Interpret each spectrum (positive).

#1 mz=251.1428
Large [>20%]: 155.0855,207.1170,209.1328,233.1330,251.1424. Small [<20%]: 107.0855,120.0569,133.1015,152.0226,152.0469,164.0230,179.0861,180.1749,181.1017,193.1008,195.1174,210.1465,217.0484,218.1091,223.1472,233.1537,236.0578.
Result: The ion is C18H19O+. RT = 3.1 min.
Peak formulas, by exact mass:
107.0855 = C8H11+
133.1015 = C10H13+
155.0855 = C12H11+ (C6H8O lost)
179.0861 = C14H11+ (C4H8O lost)
181.1017 = C14H13+ (C4H6O lost)
193.1008 = C15H13+ (C3H6O lost)
195.1174 = C15H15+ (C3H4O lost)
207.1170 = C16H15+ (C2H4O lost)
209.1328 = C16H17+ (C2H2O lost)
223.1472 = C17H19+ (CO lost)
233.1330 = C18H17+ (H2O lost)
251.1424 = C18H19O+ (precursor)

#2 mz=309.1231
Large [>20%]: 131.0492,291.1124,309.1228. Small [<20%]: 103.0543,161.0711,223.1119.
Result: Ion C18H17N2O3+, likely [M+H]+ of C18H16N2O3; structure open. RT = 3.1 min.
Possible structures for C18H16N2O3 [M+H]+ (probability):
CC1=C(C(=O)C=Cc2ccccc2)N(O)c2ccccc2N1O 32%
other 68%
Peak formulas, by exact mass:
103.0543 = C8H7+
131.0492 = C9H7O+
161.0711 = C9H9N2O+
223.1119 = C16H15O+ (C2H2N2O2 lost)
291.1124 = C18H15N2O2+ (H2O lost)
309.1228 = C18H17N2O3+ (precursor)

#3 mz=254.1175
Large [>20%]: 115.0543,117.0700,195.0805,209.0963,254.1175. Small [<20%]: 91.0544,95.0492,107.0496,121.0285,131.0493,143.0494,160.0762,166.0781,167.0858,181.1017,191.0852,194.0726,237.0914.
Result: The ion is C16H16NO2+. RT = 3.1 min.
Peak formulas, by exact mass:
91.0544 = C7H7+
95.0492 = C6H7O+
115.0543 = C9H7+
117.0700 = C9H9+
121.0285 = C7H5O2+
131.0493 = C9H7O+
143.0494 = C10H7O+
167.0858 = C13H11+ (C3H5NO2 lost)
181.1017 = C14H13+ (C2H3NO2 lost)
191.0852 = C15H11+ (CH5NO2 lost)
195.0805 = C14H11O+ (C2H5NO lost)
209.0963 = C15H13O+ (CH3NO lost)
237.0914 = C16H13O2+ (NH3 lost)
254.1175 = C16H16NO2+ (precursor)

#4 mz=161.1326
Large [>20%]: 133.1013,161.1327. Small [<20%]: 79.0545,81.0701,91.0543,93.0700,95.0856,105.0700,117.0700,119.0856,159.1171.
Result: The ion is C12H17+. RT = 3.2 min.
Possible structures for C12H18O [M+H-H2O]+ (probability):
CC1(C)C2CC=C(C3(O)CC3)C1C2 12%
2-ethenyl-6-ethylidenebicyclo[2.2.2]octan-2-ol, C=CC1(O)CC2CCC1C(=CC)C2 8%
other 80%
Peak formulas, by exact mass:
79.0545 = C6H7+ (C6H10 lost)
81.0701 = C6H9+ (C6H8 lost)
91.0543 = C7H7+ (C5H10 lost)
93.0700 = C7H9+ (C5H8 lost)
95.0856 = C7H11+ (C5H6 lost)
105.0700 = C8H9+ (C4H8 lost)
117.0700 = C9H9+ (C3H8 lost)
119.0856 = C9H11+ (C3H6 lost)
133.1013 = C10H13+ (C2H4 lost)
161.1327 = C12H17+ (precursor)

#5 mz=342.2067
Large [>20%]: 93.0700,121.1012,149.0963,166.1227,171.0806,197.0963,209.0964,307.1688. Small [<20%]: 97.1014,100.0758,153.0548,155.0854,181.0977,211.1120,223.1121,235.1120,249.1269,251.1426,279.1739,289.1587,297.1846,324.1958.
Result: The ion is C21H28NO3+. RT = 3.2 min.
Peak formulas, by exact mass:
93.0700 = C7H9+
97.1014 = C7H13+
100.0758 = C5H10NO+
121.1012 = C9H13+
149.0963 = C10H13O+
166.1227 = C10H16NO+
171.0806 = C12H11O+
197.0963 = C14H13O+
209.0964 = C15H13O+
211.1120 = C15H15O+
223.1121 = C16H15O+
251.1426 = C18H19O+ (C3H9NO2 lost)
279.1739 = C20H23O+ (CH5NO2 lost)
297.1846 = C20H25O2+ (CH3NO lost)
307.1688 = C21H23O2+ (H2O + NH3 lost)
324.1958 = C21H26NO2+ (H2O lost)

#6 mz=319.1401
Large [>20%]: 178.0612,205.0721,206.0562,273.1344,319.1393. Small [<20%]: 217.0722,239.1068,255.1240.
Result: Ion C15H19N4O4+, likely [M+H]+ of C15H18N4O4; structure open. Likely class: Carboxylic acids and derivatives. RT = 3.2 min.
Possible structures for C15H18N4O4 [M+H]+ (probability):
CCC(C)C(NC(=O)c1ccc2nc(C)[nH]c(=O)c2n1)C(=O)O (in silico) 15%
other 85%
Peak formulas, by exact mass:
178.0612 = C8H8N3O2+
205.0721 = C9H9N4O2+
206.0562 = C9H8N3O3+
217.0722 = C10H9N4O2+
255.1240 = C14H15N4O+ (CH2O2 + H2O lost)
273.1344 = C14H17N4O2+ (CH2O2 lost)
319.1393 = C15H19N4O4+ (precursor)

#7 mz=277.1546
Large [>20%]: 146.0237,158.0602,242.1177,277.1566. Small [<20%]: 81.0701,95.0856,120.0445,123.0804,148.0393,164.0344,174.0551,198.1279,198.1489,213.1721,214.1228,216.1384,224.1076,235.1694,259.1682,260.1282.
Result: The ion is C15H21N2O3+. RT = 3.2 min.
Peak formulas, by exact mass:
81.0701 = C6H9+
95.0856 = C7H11+
120.0445 = C7H6NO+
148.0393 = C8H6NO2+
158.0602 = C10H8NO+
164.0344 = C8H6NO3+
198.1279 = C14H16N+ (CH5NO3 lost)
214.1228 = C14H16NO+ (CH5NO2 lost)
216.1384 = C14H18NO+ (CH3NO2 lost)
224.1076 = C15H14NO+ (2 H2O + NH3 lost)
242.1177 = C15H16NO2+ (H2O + NH3 lost)
260.1282 = C15H18NO3+ (NH3 lost)
277.1566 = C15H21N2O3+ (precursor)

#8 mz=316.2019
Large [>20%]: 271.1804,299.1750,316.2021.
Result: Ion C18H26N3O2+, likely [M+H]+ of C18H25N3O2; structure open. RT = 3.2 min.
Peak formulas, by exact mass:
271.1804 = C17H23N2O+ (CH3NO lost)
299.1750 = C18H23N2O2+ (NH3 lost)
316.2021 = C18H26N3O2+ (precursor)

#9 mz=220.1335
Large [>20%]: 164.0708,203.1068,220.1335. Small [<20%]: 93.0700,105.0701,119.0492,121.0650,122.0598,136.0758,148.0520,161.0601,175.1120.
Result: The ion is C13H18NO2+. RT = 3.3 min.
Peak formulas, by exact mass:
119.0492 = C8H7O+
121.0650 = C8H9O+ (C5H9NO lost)
136.0758 = C8H10NO+ (C5H8O lost)
161.0601 = C10H9O2+ (C3H9N lost)
164.0708 = C9H10NO2+ (C4H8 lost)
203.1068 = C13H15O2+ (NH3 lost)
220.1335 = C13H18NO2+ (precursor)

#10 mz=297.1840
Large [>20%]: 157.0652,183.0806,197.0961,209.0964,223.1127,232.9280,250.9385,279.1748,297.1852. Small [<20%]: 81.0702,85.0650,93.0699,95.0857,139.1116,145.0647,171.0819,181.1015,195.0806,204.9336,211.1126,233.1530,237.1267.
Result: The ion is C20H25O2+. RT = 3.3 min.
Peak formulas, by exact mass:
81.0702 = C6H9+
85.0650 = C5H9O+
93.0699 = C7H9+
95.0857 = C7H11+
139.1116 = C9H15O+
145.0647 = C10H9O+
157.0652 = C11H9O+
181.1015 = C14H13+
183.0806 = C13H11O+
195.0806 = C14H11O+
197.0961 = C14H13O+
209.0964 = C15H13O+ (C5H12O lost)
211.1126 = C15H15O+ (C5H10O lost)
223.1127 = C16H15O+ (C4H10O lost)
233.1530 = C15H21O2+ (C5H4 lost)
237.1267 = C17H17O+ (C3H8O lost)
279.1748 = C20H23O+ (H2O lost)
297.1852 = C20H25O2+ (precursor)

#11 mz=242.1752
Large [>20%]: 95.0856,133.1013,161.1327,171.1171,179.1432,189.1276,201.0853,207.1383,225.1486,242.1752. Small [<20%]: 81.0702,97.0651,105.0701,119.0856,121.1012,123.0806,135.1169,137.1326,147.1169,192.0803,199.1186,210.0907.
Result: Ion C13H24NO3+, likely [M+NH4]+ of C13H20O3; structure open. RT = 3.3 min.
Peak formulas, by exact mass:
81.0702 = C6H9+
95.0856 = C7H11+
97.0651 = C6H9O+
105.0701 = C8H9+
119.0856 = C9H11+
121.1012 = C9H13+
123.0806 = C8H11O+
133.1013 = C10H13+
135.1169 = C10H15+
137.1326 = C10H17+
147.1169 = C11H15+ (C2H9NO3 lost)
161.1327 = C12H17+ (CH7NO3 lost)
171.1171 = C13H15+ (H9NO3 lost)
179.1432 = C12H19O+ (CH5NO2 lost)
189.1276 = C13H17O+ (2 H2O + NH3 lost)
207.1383 = C13H19O2+ (H2O + NH3 lost)
225.1486 = C13H21O3+ (NH3 lost)
242.1752 = C13H24NO3+ (precursor)

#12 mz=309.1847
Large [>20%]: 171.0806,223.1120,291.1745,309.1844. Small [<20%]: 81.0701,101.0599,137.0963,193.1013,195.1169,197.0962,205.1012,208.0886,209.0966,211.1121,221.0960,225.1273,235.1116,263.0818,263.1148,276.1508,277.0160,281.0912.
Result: The ion is C21H25O2+. RT = 3.3 min.
Peak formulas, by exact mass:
81.0701 = C6H9+
137.0963 = C9H13O+
171.0806 = C12H11O+
193.1013 = C15H13+
195.1169 = C15H15+
197.0962 = C14H13O+
205.1012 = C16H13+
209.0966 = C15H13O+
211.1121 = C15H15O+ (C6H10O lost)
221.0960 = C16H13O+ (C5H12O lost)
223.1120 = C16H15O+ (C5H10O lost)
225.1273 = C16H17O+ (C5H8O lost)
235.1116 = C17H15O+ (C4H10O lost)
276.1508 = C20H20O+•
291.1745 = C21H23O+ (H2O lost)
309.1844 = C21H25O2+ (precursor)

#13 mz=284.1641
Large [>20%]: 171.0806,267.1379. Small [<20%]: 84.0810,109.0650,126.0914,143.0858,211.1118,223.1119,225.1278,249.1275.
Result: The ion is C18H22NO2+. RT = 3.3 min.
Peak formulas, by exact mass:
84.0810 = C5H10N+
126.0914 = C7H12NO+
143.0858 = C11H11+
171.0806 = C12H11O+
211.1118 = C15H15O+ (C3H7NO lost)
223.1119 = C16H15O+ (C2H7NO lost)
225.1278 = C16H17O+ (C2H5NO lost)
249.1275 = C18H17O+ (H2O + NH3 lost)
267.1379 = C18H19O2+ (NH3 lost)

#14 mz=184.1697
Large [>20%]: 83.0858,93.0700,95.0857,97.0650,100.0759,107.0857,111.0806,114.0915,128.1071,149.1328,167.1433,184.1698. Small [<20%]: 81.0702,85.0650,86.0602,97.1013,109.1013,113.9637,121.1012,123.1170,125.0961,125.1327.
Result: The ion is C11H22NO+. RT = 3.3 min.
Peak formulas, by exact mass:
81.0702 = C6H9+
83.0858 = C6H11+
85.0650 = C5H9O+ (C6H13N lost)
86.0602 = C4H8NO+ (C7H14 lost)
93.0700 = C7H9+ (C4H13NO lost)
95.0857 = C7H11+ (C4H11NO lost)
97.0650 = C6H9O+ (C5H13N lost)
97.1013 = C7H13+ (C4H9NO lost)
100.0759 = C5H10NO+ (C6H12 lost)
107.0857 = C8H11+ (C3H11NO lost)
109.1013 = C8H13+ (C3H9NO lost)
111.0806 = C7H11O+ (C4H11N lost)
114.0915 = C6H12NO+ (C5H10 lost)
121.1012 = C9H13+ (C2H9NO lost)
123.1170 = C9H15+ (C2H7NO lost)
125.0961 = C8H13O+ (C3H9N lost)
125.1327 = C9H17+ (C2H5NO lost)
128.1071 = C7H14NO+ (C4H8 lost)
149.1328 = C11H17+ (H2O + NH3 lost)
167.1433 = C11H19O+ (NH3 lost)
184.1698 = C11H22NO+ (precursor)

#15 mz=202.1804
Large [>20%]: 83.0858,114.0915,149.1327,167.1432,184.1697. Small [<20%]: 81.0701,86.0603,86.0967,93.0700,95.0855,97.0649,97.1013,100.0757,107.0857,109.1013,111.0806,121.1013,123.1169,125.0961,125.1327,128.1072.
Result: Level 3: related to the [M+H]+ ion of a known compound, CCCC(C)CC(CN)CC(=O)O, with +CH2 (+14.0157 Da). (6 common, 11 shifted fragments) So [M+H]+ of C11H23NO2. The scaffold is a hypothesis. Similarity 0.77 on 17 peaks. RT = 3.3 min.
Peak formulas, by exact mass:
81.0701 = C6H9+
83.0858 = C6H11+
93.0700 = C7H9+
95.0855 = C7H11+
97.0649 = C6H9O+
97.1013 = C7H13+
100.0757 = C5H10NO+
107.0857 = C8H11+ (C3H13NO2 lost)
109.1013 = C8H13+ (C3H11NO2 lost)
111.0806 = C7H11O+ (C4H13NO lost)
114.0915 = C6H12NO+ (C5H12O lost)
121.1013 = C9H13+ (C2H11NO2 lost)
123.1169 = C9H15+ (C2H9NO2 lost)
125.0961 = C8H13O+ (C3H11NO lost)
125.1327 = C9H17+ (C2H7NO2 lost)
149.1327 = C11H17+ (2 H2O + NH3 lost)
167.1432 = C11H19O+ (H2O + NH3 lost)
184.1697 = C11H22NO+ (H2O lost)

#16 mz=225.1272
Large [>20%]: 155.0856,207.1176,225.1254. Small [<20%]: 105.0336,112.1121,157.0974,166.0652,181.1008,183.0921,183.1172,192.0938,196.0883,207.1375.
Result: Not annotated. RT = 3.3 min

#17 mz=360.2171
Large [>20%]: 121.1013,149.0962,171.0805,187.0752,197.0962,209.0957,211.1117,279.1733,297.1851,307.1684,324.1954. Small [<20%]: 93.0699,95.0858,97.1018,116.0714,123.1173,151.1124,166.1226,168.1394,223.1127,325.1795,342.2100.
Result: The ion is C21H30NO4+. RT = 3.4 min.
Peak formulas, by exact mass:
93.0699 = C7H9+
95.0858 = C7H11+
97.1018 = C7H13+
116.0714 = C5H10NO2+
121.1013 = C9H13+
123.1173 = C9H15+
149.0962 = C10H13O+
151.1124 = C10H15O+
166.1226 = C10H16NO+
168.1394 = C10H18NO+
171.0805 = C12H11O+
187.0752 = C12H11O2+
197.0962 = C14H13O+
211.1117 = C15H15O+
279.1733 = C20H23O+ (CH7NO3 lost)
297.1851 = C20H25O2+ (CH5NO2 lost)
307.1684 = C21H23O2+ (2 H2O + NH3 lost)
324.1954 = C21H26NO2+ (2 H2O lost)
325.1795 = C21H25O3+ (H2O + NH3 lost)

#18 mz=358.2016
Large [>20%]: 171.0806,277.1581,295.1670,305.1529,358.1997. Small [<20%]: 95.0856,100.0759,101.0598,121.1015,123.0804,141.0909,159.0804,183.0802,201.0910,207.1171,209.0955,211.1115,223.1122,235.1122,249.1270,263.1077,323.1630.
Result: The ion is C21H28NO4+. RT = 3.4 min.
Peak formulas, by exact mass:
95.0856 = C7H11+
100.0759 = C5H10NO+
121.1015 = C9H13+
123.0804 = C8H11O+
141.0909 = C8H13O2+
159.0804 = C11H11O+
171.0806 = C12H11O+
183.0802 = C13H11O+
201.0910 = C13H13O2+
207.1171 = C16H15+
209.0955 = C15H13O+
211.1115 = C15H15O+
223.1122 = C16H15O+
249.1270 = C18H17O+
263.1077 = C18H15O2+ (C3H13NO2 lost)
277.1581 = C20H21O+ (CH7NO3 lost)
305.1529 = C21H21O2+ (2 H2O + NH3 lost)
323.1630 = C21H23O3+ (H2O + NH3 lost)
358.1997 = C21H28NO4+ (precursor)

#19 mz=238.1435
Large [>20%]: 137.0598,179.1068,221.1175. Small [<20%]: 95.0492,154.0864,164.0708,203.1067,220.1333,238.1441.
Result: The ion is C13H20NO3+. RT = 3.4 min.
Peak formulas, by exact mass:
95.0492 = C6H7O+
137.0598 = C8H9O2+
154.0864 = C8H12NO2+ (C5H8O lost)
164.0708 = C9H10NO2+ (C4H10O lost)
179.1068 = C11H15O2+ (C2H5NO lost)
203.1067 = C13H15O2+ (H2O + NH3 lost)
220.1333 = C13H18NO2+ (H2O lost)
221.1175 = C13H17O3+ (NH3 lost)
238.1441 = C13H20NO3+ (precursor)

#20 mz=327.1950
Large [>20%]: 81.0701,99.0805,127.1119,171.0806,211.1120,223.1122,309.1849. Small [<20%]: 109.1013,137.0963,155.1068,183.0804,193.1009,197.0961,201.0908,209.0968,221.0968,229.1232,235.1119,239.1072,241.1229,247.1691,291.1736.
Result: The ion is C21H27O3+. RT = 3.4 min.
Peak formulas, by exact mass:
81.0701 = C6H9+
99.0805 = C6H11O+
109.1013 = C8H13+
127.1119 = C8H15O+
137.0963 = C9H13O+
155.1068 = C9H15O2+
171.0806 = C12H11O+
183.0804 = C13H11O+
193.1009 = C15H13+
197.0961 = C14H13O+
201.0908 = C13H13O2+
209.0968 = C15H13O+
211.1120 = C15H15O+
223.1122 = C16H15O+
229.1232 = C15H17O2+ (C6H10O lost)
239.1072 = C16H15O2+ (C5H12O lost)
241.1229 = C16H17O2+ (C5H10O lost)
247.1691 = C16H23O2+ (C5H4O lost)
291.1736 = C21H23O+ (2 H2O lost)
309.1849 = C21H25O2+ (H2O lost)

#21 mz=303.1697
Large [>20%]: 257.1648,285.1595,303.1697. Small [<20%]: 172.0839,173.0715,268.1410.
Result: Ion C17H23N2O3+, likely [M+H]+ of C17H22N2O3; structure open. RT = 3.4 min.
Peak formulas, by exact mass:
257.1648 = C16H21N2O+ (CH2O2 lost)
285.1595 = C17H21N2O2+ (H2O lost)
303.1697 = C17H23N2O3+ (precursor)

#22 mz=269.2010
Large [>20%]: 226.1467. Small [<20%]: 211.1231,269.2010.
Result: Ion C18H25N2+, likely [M+H]+ of C18H24N2; structure open. RT = 3.5 min.
Possible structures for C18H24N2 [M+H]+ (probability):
4-N-phenyl-1-N,4-N-di(propan-2-yl)benzene-1,4-diamine, CC(C)Nc1ccc(N(c2ccccc2)C(C)C)cc1 20%
N-propan-2-yl-4-[4-(propan-2-ylamino)phenyl]aniline, CC(C)Nc1ccc(-c2ccc(NC(C)C)cc2)cc1 3%
other 77%
Peak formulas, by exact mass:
211.1231 = C14H15N2+ (C4H10 lost)
226.1467 = C15H18N2+•
269.2010 = C18H25N2+ (precursor)

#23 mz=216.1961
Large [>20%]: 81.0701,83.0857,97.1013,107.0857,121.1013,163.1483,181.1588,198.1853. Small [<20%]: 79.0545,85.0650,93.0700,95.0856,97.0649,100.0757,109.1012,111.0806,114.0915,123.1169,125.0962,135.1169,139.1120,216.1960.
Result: The ion is C12H26NO2+. RT = 3.5 min.
Peak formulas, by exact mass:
79.0545 = C6H7+
81.0701 = C6H9+
83.0857 = C6H11+
85.0650 = C5H9O+
93.0700 = C7H9+
95.0856 = C7H11+
97.0649 = C6H9O+
97.1013 = C7H13+
100.0757 = C5H10NO+
107.0857 = C8H11+
109.1012 = C8H13+
111.0806 = C7H11O+
114.0915 = C6H12NO+
121.1013 = C9H13+ (C3H13NO2 lost)
123.1169 = C9H15+ (C3H11NO2 lost)
135.1169 = C10H15+ (C2H11NO2 lost)
139.1120 = C9H15O+ (C3H11NO lost)
163.1483 = C12H19+ (2 H2O + NH3 lost)
181.1588 = C12H21O+ (H2O + NH3 lost)
198.1853 = C12H24NO+ (H2O lost)
216.1960 = C12H26NO2+ (precursor)

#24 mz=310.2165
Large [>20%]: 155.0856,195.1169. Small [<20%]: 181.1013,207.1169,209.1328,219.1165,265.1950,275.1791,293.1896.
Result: Tentative composition C21H28NO+. RT = 3.5 min.
Peak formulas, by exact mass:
155.0856 = C12H11+
181.1013 = C14H13+
195.1169 = C15H15+
209.1328 = C16H17+
265.1950 = C20H25+ (CH3NO lost)
275.1791 = C21H23+ (H2O + NH3 lost)
293.1896 = C21H25O+ (NH3 lost)

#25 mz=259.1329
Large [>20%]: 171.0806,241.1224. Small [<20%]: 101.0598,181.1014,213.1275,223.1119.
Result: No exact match. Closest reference: 8-hydroxy-3-(4-oxopentyl)-3,4-dihydroisochromen-1-one, CC(=O)CCCC1Cc2cccc(O)c2C(=O)O1 ([M+H-H2O]+ 231.1016), shifted by +28.0313 (+C2H4). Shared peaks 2, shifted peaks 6. That gives C16H19O3+. The link is tentative. RT = 3.5 min.
Peak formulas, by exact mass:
171.0806 = C12H11O+ (C4H8O2 lost)
213.1275 = C15H17O+ (CH2O2 lost)
223.1119 = C16H15O+ (2 H2O lost)
241.1224 = C16H17O2+ (H2O lost)

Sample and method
Organism or sample type: Amycolatopsis
MS platform: Q-Exactive
Study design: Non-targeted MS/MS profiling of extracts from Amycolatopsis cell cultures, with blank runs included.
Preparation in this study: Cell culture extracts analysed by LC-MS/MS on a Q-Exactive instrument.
Run details: material: cell culture extract; method: Q-Exactive LC-MS/MS
Dataset: Amycolatopsis Extracts
